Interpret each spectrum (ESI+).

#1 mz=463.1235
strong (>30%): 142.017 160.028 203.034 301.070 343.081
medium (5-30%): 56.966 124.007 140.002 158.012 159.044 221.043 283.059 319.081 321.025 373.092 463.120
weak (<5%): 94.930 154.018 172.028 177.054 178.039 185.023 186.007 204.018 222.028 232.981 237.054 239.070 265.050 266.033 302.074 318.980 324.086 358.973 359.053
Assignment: Ion formula C22H23O11+; adduct and structure open. (p = 0.99). CE 27.5.
Peaks: 463.120 = C22H23O11+ precursor; 373.092 = C19H17O8+; 343.081 = C18H15O7+; 321.025 = C14H9O9+; 319.081 = C16H15O7+; 301.070 = C16H13O6+; 239.070 = C15H11O3+; 203.034 = C11H7O4+; 159.044 = C10H7O2+

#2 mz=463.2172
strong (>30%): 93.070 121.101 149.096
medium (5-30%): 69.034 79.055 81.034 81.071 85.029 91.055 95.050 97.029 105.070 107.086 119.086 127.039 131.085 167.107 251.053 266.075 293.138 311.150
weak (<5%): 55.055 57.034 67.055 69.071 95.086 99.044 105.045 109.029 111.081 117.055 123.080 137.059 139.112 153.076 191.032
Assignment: Ion formula C21H35O11+; adduct and structure open. (p = 0.96). CE 27.5.
Peaks: 311.150 = C16H23O6+; 167.107 = C10H15O2+; 149.096 = C10H13O+; 139.112 = C9H15O+; 131.085 = C10H11+; 127.039 = C6H7O3+; 121.101 = C9H13+; 119.086 = C9H11+; 109.029 = C6H5O2+; 107.086 = C8H11+; 105.070 = C8H9+; 97.029 = C5H5O2+; 95.050 = C6H7O+; 93.070 = C7H9+; 91.055 = C7H7+; 85.029 = C4H5O2+; 81.071 = C6H9+; 81.034 = C5H5O+; 79.055 = C6H7+; 69.034 = C4H5O+

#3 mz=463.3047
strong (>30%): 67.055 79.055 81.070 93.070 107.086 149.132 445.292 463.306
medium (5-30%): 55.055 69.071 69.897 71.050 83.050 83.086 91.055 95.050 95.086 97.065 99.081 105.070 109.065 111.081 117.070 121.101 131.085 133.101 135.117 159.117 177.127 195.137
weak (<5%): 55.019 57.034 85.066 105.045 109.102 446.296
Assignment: Ion formula C27H43O6+; adduct and structure open. (p = 0.95). CE 27.5.
Peaks: 463.306 = C27H43O6+ precursor; 195.137 = C12H19O2+; 177.127 = C12H17O+; 159.117 = C12H15+; 149.132 = C11H17+; 135.117 = C10H15+; 133.101 = C10H13+; 131.085 = C10H11+; 121.101 = C9H13+; 117.070 = C9H9+; 111.081 = C7H11O+; 109.065 = C7H9O+; 107.086 = C8H11+; 105.070 = C8H9+; 99.081 = C6H11O+; 97.065 = C6H9O+; 95.086 = C7H11+; 95.050 = C6H7O+; 93.070 = C7H9+; 91.055 = C7H7+; 83.086 = C6H11+; 83.050 = C5H7O+; 81.070 = C6H9+; 79.055 = C6H7+; 71.050 = C4H7O+; 69.071 = C5H9+; 67.055 = C5H7+; 57.034 = C3H5O+; 55.055 = C4H7+

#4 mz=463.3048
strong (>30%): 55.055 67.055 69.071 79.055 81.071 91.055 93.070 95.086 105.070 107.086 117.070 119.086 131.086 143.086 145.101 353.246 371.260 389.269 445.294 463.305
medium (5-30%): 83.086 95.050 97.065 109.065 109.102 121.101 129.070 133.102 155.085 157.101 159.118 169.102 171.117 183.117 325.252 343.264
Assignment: Ion formula C27H43O6+; adduct and structure open. (p = 0.93). CE 27.5.
Peaks: 463.305 = C27H43O6+ precursor; 445.294 = C27H41O5+; 389.269 = C24H37O4+; 343.264 = C23H35O2+; 325.252 = C23H33O+; 183.117 = C14H15+; 171.117 = C13H15+; 169.102 = C13H13+; 159.118 = C12H15+; 157.101 = C12H13+; 155.085 = C12H11+; 145.101 = C11H13+; 143.086 = C11H11+; 133.102 = C10H13+; 131.086 = C10H11+; 129.070 = C10H9+; 121.101 = C9H13+; 119.086 = C9H11+; 117.070 = C9H9+; 109.102 = C8H13+; 109.065 = C7H9O+; 107.086 = C8H11+; 105.070 = C8H9+; 97.065 = C6H9O+; 95.086 = C7H11+; 95.050 = C6H7O+; 93.070 = C7H9+; 91.055 = C7H7+; 83.086 = C6H11+; 81.071 = C6H9+; 79.055 = C6H7+; 69.071 = C5H9+; 67.055 = C5H7+; 55.055 = C4H7+

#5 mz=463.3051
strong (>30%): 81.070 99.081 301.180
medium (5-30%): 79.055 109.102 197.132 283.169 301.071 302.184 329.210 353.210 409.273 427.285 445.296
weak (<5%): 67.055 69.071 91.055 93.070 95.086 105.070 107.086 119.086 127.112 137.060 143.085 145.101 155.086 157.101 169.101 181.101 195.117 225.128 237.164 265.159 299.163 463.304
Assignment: [M+H-H2O]+, C27H44O7, CC(C)(O)CCC(O)C(C)(O)C1CCC2(O)C3=CC(=O)C4CC(O)C(O)CC4(C)C3CCC12C, Ecdysterone [level 2]. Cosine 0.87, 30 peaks. CE 27.5.
Peaks: 463.304 = C27H43O6+ precursor; 445.296 = C27H41O5+; 427.285 = C27H39O4+; 409.273 = C27H37O3+; 301.180 = C19H25O3+; 237.164 = C18H21+; 225.128 = C16H17O+; 197.132 = C15H17+; 169.101 = C13H13+; 155.086 = C12H11+; 145.101 = C11H13+; 143.085 = C11H11+; 127.112 = C8H15O+; 119.086 = C9H11+; 109.102 = C8H13+; 107.086 = C8H11+; 99.081 = C6H11O+; 93.070 = C7H9+; 81.070 = C6H9+; 79.055 = C6H7+; 69.071 = C5H9+; 67.055 = C5H7+

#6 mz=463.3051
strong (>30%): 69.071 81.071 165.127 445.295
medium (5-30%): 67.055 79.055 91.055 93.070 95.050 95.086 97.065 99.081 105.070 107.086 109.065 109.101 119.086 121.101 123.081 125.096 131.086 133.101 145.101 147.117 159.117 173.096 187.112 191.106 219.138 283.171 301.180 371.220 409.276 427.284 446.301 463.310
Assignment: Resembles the [M+H]+ spectrum of Ecdysterone (CC(C)(O)CCC(O)C(C)(O)C1CCC2(O)C3=CC(=O)C4CC(O)C(O)CC4(C)C3CCC12C, m/z 481.3160); the precursor differs by -H2O. Ion formula C27H43O6+. Suggests water lost: an anhydro form, or an in-source dehydration ion of the same compound. The formula is firmer than the structure. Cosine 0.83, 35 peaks. CE 27.5.
Peaks: 463.310 = C27H43O6+ precursor; 445.295 = C27H41O5+; 427.284 = C27H39O4+; 409.276 = C27H37O3+; 301.180 = C19H25O3+; 191.106 = C12H15O2+; 173.096 = C12H13O+; 165.127 = C11H17O+; 159.117 = C12H15+; 147.117 = C11H15+; 145.101 = C11H13+; 133.101 = C10H13+; 131.086 = C10H11+; 125.096 = C8H13O+; 123.081 = C8H11O+; 121.101 = C9H13+; 119.086 = C9H11+; 109.101 = C8H13+; 109.065 = C7H9O+; 107.086 = C8H11+; 105.070 = C8H9+; 99.081 = C6H11O+; 97.065 = C6H9O+; 95.086 = C7H11+; 95.050 = C6H7O+; 93.070 = C7H9+; 91.055 = C7H7+; 81.071 = C6H9+; 79.055 = C6H7+; 69.071 = C5H9+; 67.055 = C5H7+

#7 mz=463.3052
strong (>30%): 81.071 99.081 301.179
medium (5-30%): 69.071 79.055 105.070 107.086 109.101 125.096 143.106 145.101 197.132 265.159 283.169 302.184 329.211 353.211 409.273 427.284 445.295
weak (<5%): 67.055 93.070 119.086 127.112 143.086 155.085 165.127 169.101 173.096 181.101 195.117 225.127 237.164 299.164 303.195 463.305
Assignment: C27H44O7, seen as [M+H-H2O]+. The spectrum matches Ecdysterone, CC(C)(O)CCC(O)C(C)(O)C1CCC2(O)C3=CC(=O)C4CC(O)C(O)CC4(C)C3CCC12C (MSI level 2). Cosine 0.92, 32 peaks. CE 27.5.
Peaks: 463.305 = C27H43O6+ precursor; 445.295 = C27H41O5+; 427.284 = C27H39O4+; 409.273 = C27H37O3+; 329.211 = C21H29O3+; 303.195 = C19H27O3+; 301.179 = C19H25O3+; 237.164 = C18H21+; 225.127 = C16H17O+; 197.132 = C15H17+; 173.096 = C12H13O+; 169.101 = C13H13+; 155.085 = C12H11+; 145.101 = C11H13+; 143.106 = C8H15O2+; 143.086 = C11H11+; 127.112 = C8H15O+; 125.096 = C8H13O+; 119.086 = C9H11+; 109.101 = C8H13+; 107.086 = C8H11+; 99.081 = C6H11O+; 93.070 = C7H9+; 81.071 = C6H9+; 79.055 = C6H7+; 69.071 = C5H9+; 67.055 = C5H7+

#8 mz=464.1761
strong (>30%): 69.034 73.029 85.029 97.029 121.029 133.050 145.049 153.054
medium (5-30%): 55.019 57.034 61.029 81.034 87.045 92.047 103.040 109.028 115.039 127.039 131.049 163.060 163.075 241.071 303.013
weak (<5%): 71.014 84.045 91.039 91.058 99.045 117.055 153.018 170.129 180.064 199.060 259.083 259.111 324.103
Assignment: C19H26O12, [M+NH4]+: Gaultherin or an isomer (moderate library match). COC(=O)c1ccccc1OC1OC(COC2OCC(O)C(O)C2O)C(O)C(O)C1O. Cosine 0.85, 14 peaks. CE 27.5.
Peaks: 241.071 = C11H13O6+; 153.054 = C8H9O3+; 145.049 = C6H9O4+; 133.050 = C5H9O4+; 127.039 = C6H7O3+; 121.029 = C7H5O2+; 115.039 = C5H7O3+; 97.029 = C5H5O2+; 87.045 = C4H7O2+; 85.029 = C4H5O2+; 73.029 = C3H5O2+; 69.034 = C4H5O+; 61.029 = C2H5O2+; 57.034 = C3H5O+

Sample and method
Organism listed for the study: Stachyurus yunnanensis
Instrument: Q Exactive
Dataset: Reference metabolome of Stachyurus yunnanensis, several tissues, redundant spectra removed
